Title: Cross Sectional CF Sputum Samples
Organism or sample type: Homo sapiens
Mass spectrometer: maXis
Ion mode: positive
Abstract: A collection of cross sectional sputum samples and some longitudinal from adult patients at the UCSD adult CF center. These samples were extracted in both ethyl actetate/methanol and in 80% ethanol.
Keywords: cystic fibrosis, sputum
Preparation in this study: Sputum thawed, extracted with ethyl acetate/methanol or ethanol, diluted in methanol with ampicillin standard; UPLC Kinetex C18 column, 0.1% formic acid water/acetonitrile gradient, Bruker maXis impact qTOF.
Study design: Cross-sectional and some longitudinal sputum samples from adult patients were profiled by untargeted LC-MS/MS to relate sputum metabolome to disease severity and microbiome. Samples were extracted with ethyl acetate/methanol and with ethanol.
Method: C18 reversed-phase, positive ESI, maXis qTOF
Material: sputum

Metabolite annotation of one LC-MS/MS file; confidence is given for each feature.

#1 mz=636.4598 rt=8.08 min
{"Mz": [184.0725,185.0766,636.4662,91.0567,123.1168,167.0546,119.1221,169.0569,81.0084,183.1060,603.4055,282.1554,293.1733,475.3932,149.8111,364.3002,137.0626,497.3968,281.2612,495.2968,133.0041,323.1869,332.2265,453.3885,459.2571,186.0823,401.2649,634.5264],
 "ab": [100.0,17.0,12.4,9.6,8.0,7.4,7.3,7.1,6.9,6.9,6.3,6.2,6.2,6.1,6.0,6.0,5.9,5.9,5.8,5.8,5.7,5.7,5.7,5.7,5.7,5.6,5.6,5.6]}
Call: Fragments are those of a phosphatidylcholine. Mass fits PC 25:0, C33H66NO8P, as [M+H]+. Sum composition; the individual chains are not resolved.
Fragment ions: m/z 636.4662 C33H67NO8P+ (precursor); m/z 497.3968 C26H58O6P+; m/z 401.2649 C18H42O7P+; m/z 323.1869 C18H27O5+; m/z 293.1733 C17H25O4+; m/z 133.0041 C4H6O3P+; m/z 123.1168 C9H15+

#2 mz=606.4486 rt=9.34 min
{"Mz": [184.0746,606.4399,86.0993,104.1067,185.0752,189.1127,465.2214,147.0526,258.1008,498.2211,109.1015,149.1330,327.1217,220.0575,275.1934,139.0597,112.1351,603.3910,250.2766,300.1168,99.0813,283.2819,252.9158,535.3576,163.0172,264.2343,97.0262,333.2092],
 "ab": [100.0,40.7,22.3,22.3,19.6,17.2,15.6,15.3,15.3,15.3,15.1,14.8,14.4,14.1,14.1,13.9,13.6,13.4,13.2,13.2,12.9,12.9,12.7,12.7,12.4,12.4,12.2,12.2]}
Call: lysophosphatidylcholine; LPC 24:1; C32H64NO7P; [M+H]+.
Fragment ions: m/z 258.1008 C12H19O4P+•; m/z 220.0575 C4H15NO7P+; m/z 189.1127 C9H17O4+; m/z 149.1330 C11H17+; m/z 109.1015 C8H13+; m/z 104.1067 C5H14NO+; m/z 99.0813 C6H11O+

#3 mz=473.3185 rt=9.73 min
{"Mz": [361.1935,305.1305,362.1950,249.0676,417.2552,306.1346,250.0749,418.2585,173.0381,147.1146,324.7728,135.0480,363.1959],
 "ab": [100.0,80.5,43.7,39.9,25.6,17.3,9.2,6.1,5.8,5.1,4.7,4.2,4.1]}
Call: C29H46O3P+; most likely C29H45O3P as [M+H]+. No structure assigned. Likely class: Benzene and substituted derivatives. (p = 0.92).
Fragment ions: m/z 417.2552 C25H38O3P+ (loss of C4H8); m/z 361.1935 C21H30O3P+; m/z 305.1305 C17H22O3P+; m/z 249.0676 C13H14O3P+
Candidates for C29H45O3P [M+H]+, with the chance of each: CC(C)(C)c1ccc(OP(C)(=O)Oc2ccc(C(C)(C)C)cc2C(C)(C)C)c(C(C)(C)C)c1 0.25; bis(2,4-ditert-butylphenyl) methyl phosphite, COP(Oc1ccc(C(C)(C)C)cc1C(C)(C)C)Oc1ccc(C(C)(C)C)cc1C(C)(C)C 0.14; Cc1cc(C(C)(C)C)c(OP(O)Oc2ccc(C(C)(C)C)cc2C(C)(C)C)c(C(C)(C)C)c1 0.11; something else 0.50

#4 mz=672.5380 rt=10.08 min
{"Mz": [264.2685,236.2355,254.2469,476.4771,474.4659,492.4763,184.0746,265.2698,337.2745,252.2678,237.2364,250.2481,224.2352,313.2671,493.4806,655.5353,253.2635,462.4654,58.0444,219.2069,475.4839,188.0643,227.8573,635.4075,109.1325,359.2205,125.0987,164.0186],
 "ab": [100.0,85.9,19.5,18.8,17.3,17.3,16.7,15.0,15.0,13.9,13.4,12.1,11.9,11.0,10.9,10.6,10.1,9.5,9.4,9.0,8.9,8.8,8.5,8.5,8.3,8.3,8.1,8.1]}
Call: [M+H]+ of HexCer 32:1;O2, C38H73NO8 (rule-based lipid annotation).
Fragment ions: m/z 492.4763 C32H62NO2+; m/z 475.4839 C33H63O+; m/z 474.4659 C32H60NO+; m/z 462.4654 C31H60NO+; m/z 359.2205 C22H31O4+; m/z 337.2745 C21H37O3+; m/z 264.2685 C18H34N+; m/z 254.2469 C16H32NO+; m/z 252.2678 C17H34N+; m/z 164.0186 C4H6NO6+

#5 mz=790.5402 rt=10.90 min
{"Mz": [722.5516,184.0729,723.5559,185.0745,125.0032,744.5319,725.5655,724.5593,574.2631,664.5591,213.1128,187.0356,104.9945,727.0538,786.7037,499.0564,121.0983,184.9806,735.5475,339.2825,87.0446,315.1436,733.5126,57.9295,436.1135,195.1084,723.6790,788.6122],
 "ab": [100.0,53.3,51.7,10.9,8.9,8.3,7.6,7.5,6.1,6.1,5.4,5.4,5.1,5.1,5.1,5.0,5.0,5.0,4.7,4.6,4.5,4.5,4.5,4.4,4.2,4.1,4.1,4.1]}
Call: Best ion formula, uncertain: C45H77NO8P+. (p = 0.74).
Fragment ions: m/z 744.5319 C44H75NO6P+ (loss of CH2O2); m/z 733.5126 C43H74O7P+ (loss of C2H3NO); m/z 213.1128 C11H17O4+; m/z 187.0356 C4H12O6P+; m/z 87.0446 C4H7O2+
